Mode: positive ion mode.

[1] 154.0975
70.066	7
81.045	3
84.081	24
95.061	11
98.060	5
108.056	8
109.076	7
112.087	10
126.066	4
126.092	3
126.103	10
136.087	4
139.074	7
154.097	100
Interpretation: Likely formula C7H11N3O ([M+H]+, ion C7H12N3O+). Estimated probability 0.77. Eluted at 10.1 min.
Assigned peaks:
154.097 C7H12N3O+ (precursor)
139.074 C6H9N3O+•
136.087 C7H10N3+ loss of H2O
126.103 C6H12N3+ loss of CO
126.066 C5H8N3O+ loss of C2H4
112.087 C5H10N3+ loss of C2H2O
109.076 C6H9N2+ loss of CH3NO
108.056 C5H6N3+ loss of C2H6O
98.060 C5H8NO+ loss of C2H4N2
95.061 C5H7N2+ loss of C2H5NO
84.081 C5H10N+ loss of C2H2N2O
81.045 C4H5N2+ loss of C3H7NO
70.066 C4H8N+ loss of C3H4N2O

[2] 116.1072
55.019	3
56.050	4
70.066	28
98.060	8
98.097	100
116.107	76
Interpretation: The ion is C6H14NO+. Estimated probability 1.00. Eluted at 10.1 min.
Assigned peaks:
116.107 C6H14NO+ (precursor)
98.097 C6H12N+ loss of H2O
70.066 C4H8N+ loss of C2H6O

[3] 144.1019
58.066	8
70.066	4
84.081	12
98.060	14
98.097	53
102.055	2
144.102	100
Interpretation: The ion is C7H14NO2+. Estimated probability 1.00. Eluted at 10.1 min.
Assigned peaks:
144.102 C7H14NO2+ (precursor)
98.097 C6H12N+ loss of CH2O2
98.060 C5H8NO+ loss of C2H6O
84.081 C5H10N+ loss of C2H4O2
70.066 C4H8N+ loss of C3H6O2
58.066 C3H8N+ loss of C4H6O2

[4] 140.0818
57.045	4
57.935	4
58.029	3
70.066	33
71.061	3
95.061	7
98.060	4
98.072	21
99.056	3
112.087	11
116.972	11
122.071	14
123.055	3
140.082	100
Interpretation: The ion is C6H10N3O+. Estimated probability 1.00. Eluted at 10.1 min.
Assigned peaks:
140.082 C6H10N3O+ (precursor)
123.055 C6H7N2O+ loss of NH3
122.071 C6H8N3+ loss of H2O
112.087 C5H10N3+ loss of CO
99.056 C4H7N2O+ loss of C2H3N
98.072 C4H8N3+ loss of C2H2O
98.060 C5H8NO+ loss of CH2N2
95.061 C5H7N2+ loss of CH3NO
71.061 C3H7N2+ loss of C3H3NO
70.066 C4H8N+ loss of C2H2N2O
58.029 C2H4NO+ loss of C4H6N2
57.045 C2H5N2+ loss of C4H5NO

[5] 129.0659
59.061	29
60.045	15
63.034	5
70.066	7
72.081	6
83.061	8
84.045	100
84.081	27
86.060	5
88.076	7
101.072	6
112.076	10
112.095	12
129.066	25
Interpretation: The ion is C5H9N2O2+. Likely class: Carboxylic acids and derivatives. Estimated probability 1.00. Eluted at 10.2 min.
Structure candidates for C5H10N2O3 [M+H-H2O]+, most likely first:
30% Glutamine, NC(=O)CCC(N)C(=O)O
6% 2-acetamido-3-aminopropanoic acid, CC(=O)NC(CN)C(=O)O
64% something else
Assigned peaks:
129.066 C5H9N2O2+ (precursor)
101.072 C4H9N2O+ loss of CO
86.060 C4H8NO+ loss of HNCO
84.045 C4H6NO+ loss of CH3NO
83.061 C4H7N2+ loss of CH2O2
70.066 C4H8N+ loss of CHNO2
60.045 C2H6NO+ loss of C3H3NO
59.061 C2H7N2+ loss of C3H2O2

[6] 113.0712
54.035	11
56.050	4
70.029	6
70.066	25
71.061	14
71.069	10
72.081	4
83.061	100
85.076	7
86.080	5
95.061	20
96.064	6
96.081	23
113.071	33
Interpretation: The ion is C5H9N2O+. Estimated probability 1.00. Eluted at 10.2 min.
Assigned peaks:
113.071 C5H9N2O+ (precursor)
95.061 C5H7N2+ loss of H2O
85.076 C4H9N2+ loss of CO
83.061 C4H7N2+ loss of CH2O
71.061 C3H7N2+ loss of C2H2O
70.066 C4H8N+ loss of HNCO
70.029 C3H4NO+ loss of C2H5N
54.035 C3H4N+ loss of C2H5NO

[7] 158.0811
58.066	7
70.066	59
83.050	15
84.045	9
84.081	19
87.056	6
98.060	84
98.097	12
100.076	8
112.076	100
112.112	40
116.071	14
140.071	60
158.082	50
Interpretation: The ion is C7H12NO3+. Estimated probability 1.00. Eluted at 10.2 min.
Assigned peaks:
158.082 C7H12NO3+ (precursor)
140.071 C7H10NO2+ loss of H2O
116.071 C5H10NO2+ loss of C2H2O
112.076 C6H10NO+ loss of CH2O2
100.076 C5H10NO+ loss of C2H2O2
98.060 C5H8NO+ loss of C2H4O2
84.081 C5H10N+ loss of C2H2O3
84.045 C4H6NO+ loss of C3H6O2
83.050 C5H7O+ loss of C2H5NO2
70.066 C4H8N+ loss of C3H4O3
58.066 C3H8N+

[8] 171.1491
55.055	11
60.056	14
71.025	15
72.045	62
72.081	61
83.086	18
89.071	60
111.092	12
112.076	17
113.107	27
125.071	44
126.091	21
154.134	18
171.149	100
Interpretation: Likely formula C9H18N2O ([M+H]+, ion C9H19N2O+). Estimated probability 0.92. Eluted at 10.2 min.
Assigned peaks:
171.149 C9H19N2O+ (precursor)
126.091 C7H12NO+ loss of C2H7N
113.107 C6H13N2+ loss of C3H6O
112.076 C6H10NO+ loss of C3H9N
111.092 C6H11N2+ loss of C3H8O
89.071 C3H9N2O+ loss of C6H10
83.086 C6H11+ loss of C3H8N2O
72.081 C4H10N+ loss of C5H9NO
72.045 C3H6NO+ loss of C6H13N
71.025 C2H3N2O+
55.055 C4H7+

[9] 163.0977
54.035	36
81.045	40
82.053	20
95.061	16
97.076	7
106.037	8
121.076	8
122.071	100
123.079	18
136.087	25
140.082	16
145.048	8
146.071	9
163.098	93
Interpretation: The ion is C8H11N4+. Estimated probability 1.00. Eluted at 10.2 min.
Assigned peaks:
163.098 C8H11N4+ (precursor)
146.071 C8H8N3+ loss of NH3
136.087 C7H10N3+ loss of HCN
123.079 C6H9N3+•
122.071 C6H8N3+ loss of C2H3N
121.076 C7H9N2+ loss of CH2N2
97.076 C5H9N2+ loss of C3H2N2
95.061 C5H7N2+ loss of C3H4N2
81.045 C4H5N2+ loss of C4H6N2
54.035 C3H4N+

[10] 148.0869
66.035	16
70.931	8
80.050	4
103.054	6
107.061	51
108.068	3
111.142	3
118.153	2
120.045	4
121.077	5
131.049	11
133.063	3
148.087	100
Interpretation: The ion is C8H10N3+. May be an in-source fragment. Estimated probability 1.00. Eluted at 10.2 min.
Assigned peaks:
148.087 C8H10N3+ (precursor)
121.077 C7H9N2+ loss of HCN
107.061 C6H7N2+ loss of C2H3N
80.050 C5H6N+ loss of C3H4N2
66.035 C4H4N+ loss of C4H6N2

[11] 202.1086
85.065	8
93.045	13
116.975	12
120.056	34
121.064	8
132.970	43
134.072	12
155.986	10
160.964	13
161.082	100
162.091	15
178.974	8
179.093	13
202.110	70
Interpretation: The ion is C10H12N5+. Estimated probability 1.00. Eluted at 10.2 min.
Assigned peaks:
202.110 C10H12N5+ (precursor)
162.091 C8H10N4+•
161.082 C8H9N4+ loss of C2H3N
134.072 C7H8N3+ loss of C3H4N2
120.056 C6H6N3+ loss of C4H6N2
93.045 C5H5N2+

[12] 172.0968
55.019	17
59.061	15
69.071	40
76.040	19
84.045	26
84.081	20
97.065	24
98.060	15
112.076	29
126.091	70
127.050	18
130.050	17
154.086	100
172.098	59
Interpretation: Likely formula C8H13NO3 ([M+H]+, ion C8H14NO3+). Estimated probability 0.86. Eluted at 10.2 min.
Assigned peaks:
172.098 C8H14NO3+ (precursor)
154.086 C8H12NO2+ loss of H2O
130.050 C5H8NO3+ loss of C3H6
126.091 C7H12NO+ loss of CH2O2
112.076 C6H10NO+ loss of C2H4O2
98.060 C5H8NO+ loss of C3H6O2
97.065 C6H9O+ loss of C2H5NO2
84.081 C5H10N+ loss of C3H4O3
84.045 C4H6NO+ loss of C4H8O2
76.040 C2H6NO2+ loss of C6H8O
69.071 C5H9+
55.019 C3H3O+

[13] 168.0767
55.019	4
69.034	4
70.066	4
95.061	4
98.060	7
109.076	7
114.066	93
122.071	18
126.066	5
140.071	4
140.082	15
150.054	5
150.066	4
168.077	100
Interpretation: The ion is C7H10N3O2+. Estimated probability 0.98. Eluted at 10.2 min.
Assigned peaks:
168.077 C7H10N3O2+ (precursor)
150.066 C7H8N3O+ loss of H2O
140.082 C6H10N3O+ loss of CO
126.066 C5H8N3O+ loss of C2H2O
122.071 C6H8N3+ loss of CH2O2
114.066 C4H8N3O+ loss of C3H2O
109.076 C6H9N2+ loss of CHNO2
98.060 C5H8NO+ loss of C2H2N2O
95.061 C5H7N2+ loss of C2H3NO2
70.066 C4H8N+ loss of C3H2N2O2
69.034 C4H5O+ loss of C3H5N3O

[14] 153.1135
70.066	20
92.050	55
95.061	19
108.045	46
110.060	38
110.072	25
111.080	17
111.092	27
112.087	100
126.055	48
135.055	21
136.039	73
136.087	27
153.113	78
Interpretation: The ion is C7H13N4+. Estimated probability 0.99. Eluted at 10.2 min.
Assigned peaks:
153.113 C7H13N4+ (precursor)
136.087 C7H10N3+ loss of NH3
112.087 C5H10N3+ loss of C2H3N
111.092 C6H11N2+ loss of CH2N2
110.072 C5H8N3+ loss of C2H5N
95.061 C5H7N2+ loss of C2H6N2
92.050 C6H6N+ loss of CH7N3
70.066 C4H8N+ loss of C3H5N3

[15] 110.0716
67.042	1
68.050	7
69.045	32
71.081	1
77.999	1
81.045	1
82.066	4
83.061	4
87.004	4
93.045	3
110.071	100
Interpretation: The ion is C5H8N3+. Estimated probability 1.00. Eluted at 10.2 min.
Assigned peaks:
110.071 C5H8N3+ (precursor)
93.045 C5H5N2+ loss of NH3
83.061 C4H7N2+ loss of HCN
69.045 C3H5N2+ loss of C2H3N
68.050 C4H6N+ loss of CH2N2

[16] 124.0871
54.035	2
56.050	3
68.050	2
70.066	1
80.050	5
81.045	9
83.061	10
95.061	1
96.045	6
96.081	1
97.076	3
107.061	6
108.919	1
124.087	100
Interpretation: The ion is C6H10N3+. Estimated probability 1.00. Eluted at 10.3 min.
Assigned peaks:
124.087 C6H10N3+ (precursor)
107.061 C6H7N2+ loss of NH3
97.076 C5H9N2+ loss of HCN
95.061 C5H7N2+ loss of CH3N
83.061 C4H7N2+ loss of C2H3N
81.045 C4H5N2+ loss of C2H5N
80.050 C5H6N+ loss of CH4N2
70.066 C4H8N+ loss of C2H2N2
68.050 C4H6N+ loss of C2H4N2
56.050 C3H6N+ loss of C3H4N2
54.035 C3H4N+ loss of C3H6N2

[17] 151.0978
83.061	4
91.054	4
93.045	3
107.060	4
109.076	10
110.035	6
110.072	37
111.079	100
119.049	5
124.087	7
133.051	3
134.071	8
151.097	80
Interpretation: The ion is C7H11N4+. Estimated probability 1.00. Eluted at 10.3 min.
Assigned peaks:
151.097 C7H11N4+ (precursor)
134.071 C7H8N3+ loss of NH3
124.087 C6H10N3+ loss of HCN
110.072 C5H8N3+ loss of C2H3N
109.076 C6H9N2+ loss of CH2N2
107.060 C6H7N2+ loss of CH4N2
83.061 C4H7N2+ loss of C3H4N2

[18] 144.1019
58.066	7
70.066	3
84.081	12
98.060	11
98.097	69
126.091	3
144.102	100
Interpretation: The ion is C7H14NO2+. Estimated probability 1.00. Eluted at 10.3 min.
Assigned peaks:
144.102 C7H14NO2+ (precursor)
98.097 C6H12N+ loss of CH2O2
98.060 C5H8NO+ loss of C2H6O
84.081 C5H10N+ loss of C2H4O2
70.066 C4H8N+ loss of C3H6O2
58.066 C3H8N+ loss of C4H6O2

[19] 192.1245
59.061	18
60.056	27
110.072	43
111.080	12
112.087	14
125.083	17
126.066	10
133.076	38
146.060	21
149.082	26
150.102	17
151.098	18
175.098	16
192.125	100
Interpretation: The ion is C9H14N5+. Estimated probability 1.00. Eluted at 10.3 min.
Assigned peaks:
192.125 C9H14N5+ (precursor)
175.098 C9H11N4+ loss of NH3
151.098 C7H11N4+ loss of C2H3N
150.102 C8H12N3+ loss of CH2N2
149.082 C7H9N4+ loss of C2H5N
133.076 C8H9N2+ loss of CH5N3
125.083 C5H9N4+ loss of C4H5N
112.087 C5H10N3+ loss of C4H4N2
110.072 C5H8N3+ loss of C4H6N2
59.061 C2H7N2+

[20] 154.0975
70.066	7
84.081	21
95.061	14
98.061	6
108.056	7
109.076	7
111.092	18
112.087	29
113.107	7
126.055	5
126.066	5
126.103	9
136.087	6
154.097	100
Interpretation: Likely formula C7H11N3O ([M+H]+, ion C7H12N3O+). Estimated probability 0.78. Eluted at 10.3 min.
Assigned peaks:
154.097 C7H12N3O+ (precursor)
136.087 C7H10N3+ loss of H2O
126.103 C6H12N3+ loss of CO
126.066 C5H8N3O+ loss of C2H4
112.087 C5H10N3+ loss of C2H2O
111.092 C6H11N2+ loss of HNCO
109.076 C6H9N2+ loss of CH3NO
108.056 C5H6N3+ loss of C2H6O
98.061 C5H8NO+ loss of C2H4N2
95.061 C5H7N2+ loss of C2H5NO
84.081 C5H10N+ loss of C2H2N2O
70.066 C4H8N+ loss of C3H4N2O

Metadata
Acquired on: Q Exactive Plus
Preparation in this study: Compound spotted (50 uL, 10 uM), swabbed, extracted immediately in 50% ethanol; LC-MS on Q Exactive Plus, positive mode.
This injection: run type: standard; method: positive mode, Q Exactive Plus; material: carnitine standard
Data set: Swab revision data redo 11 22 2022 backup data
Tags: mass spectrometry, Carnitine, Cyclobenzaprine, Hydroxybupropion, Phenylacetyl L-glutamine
